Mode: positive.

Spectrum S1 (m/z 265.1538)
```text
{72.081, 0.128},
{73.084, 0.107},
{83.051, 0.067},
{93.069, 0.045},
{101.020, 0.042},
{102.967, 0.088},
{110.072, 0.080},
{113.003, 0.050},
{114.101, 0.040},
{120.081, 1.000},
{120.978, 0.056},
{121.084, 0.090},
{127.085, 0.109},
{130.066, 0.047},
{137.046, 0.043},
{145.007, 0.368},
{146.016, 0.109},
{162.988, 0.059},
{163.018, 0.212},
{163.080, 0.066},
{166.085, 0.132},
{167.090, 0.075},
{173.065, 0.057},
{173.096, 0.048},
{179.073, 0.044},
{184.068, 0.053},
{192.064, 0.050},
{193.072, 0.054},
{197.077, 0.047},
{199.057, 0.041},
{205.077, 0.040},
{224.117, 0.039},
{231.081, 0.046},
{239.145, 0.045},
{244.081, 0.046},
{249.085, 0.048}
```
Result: C14H21N2O3+; most likely C14H20N2O3 as [M+H]+. No structure assigned. Elutes at 164 s.

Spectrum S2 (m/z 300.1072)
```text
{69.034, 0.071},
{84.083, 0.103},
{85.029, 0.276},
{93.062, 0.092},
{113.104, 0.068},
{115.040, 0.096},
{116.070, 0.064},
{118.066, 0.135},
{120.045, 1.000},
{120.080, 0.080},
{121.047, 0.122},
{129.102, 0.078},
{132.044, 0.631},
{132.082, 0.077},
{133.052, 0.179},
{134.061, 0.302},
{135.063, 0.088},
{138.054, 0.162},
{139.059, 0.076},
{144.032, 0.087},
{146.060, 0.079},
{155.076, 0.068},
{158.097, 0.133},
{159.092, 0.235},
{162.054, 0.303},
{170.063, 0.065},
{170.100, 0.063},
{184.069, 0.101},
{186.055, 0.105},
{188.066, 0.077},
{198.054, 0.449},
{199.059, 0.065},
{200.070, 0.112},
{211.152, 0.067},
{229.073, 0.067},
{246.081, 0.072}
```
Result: The ion is C13H18NO7+. Elutes at 137 s.

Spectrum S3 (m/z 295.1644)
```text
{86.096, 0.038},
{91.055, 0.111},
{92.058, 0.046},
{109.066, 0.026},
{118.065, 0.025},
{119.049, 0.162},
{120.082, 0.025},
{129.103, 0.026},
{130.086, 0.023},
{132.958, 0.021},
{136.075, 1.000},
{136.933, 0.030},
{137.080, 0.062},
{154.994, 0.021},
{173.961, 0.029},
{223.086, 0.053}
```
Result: Assigned ions: 136.075 C8H10NO+, 119.049 C8H7O+. [M+H]+ of C15H22N2O4. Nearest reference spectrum H-Tyr-Leu-OH, CC(C)CC(NC(=O)C(N)Cc1ccc(O)cc1)C(=O)O; the fit is partial, so an isomer is as likely. The isomer H-Tyr-Ile-OH (CCC(C)C(NC(=O)C(N)Cc1ccc(O)cc1)C(=O)O) fits about as well. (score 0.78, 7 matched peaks). Elutes at 146 s.

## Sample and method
Organism or sample type: Pseudomonas aeruginosa
MS platform: impact
Time: 72 h
Setting: static 24-well plate, 37 C
Medium: Cordwell artificial sputum medium
Porcine gastric mucin % w/v: 1
Strain: PAO1
Title: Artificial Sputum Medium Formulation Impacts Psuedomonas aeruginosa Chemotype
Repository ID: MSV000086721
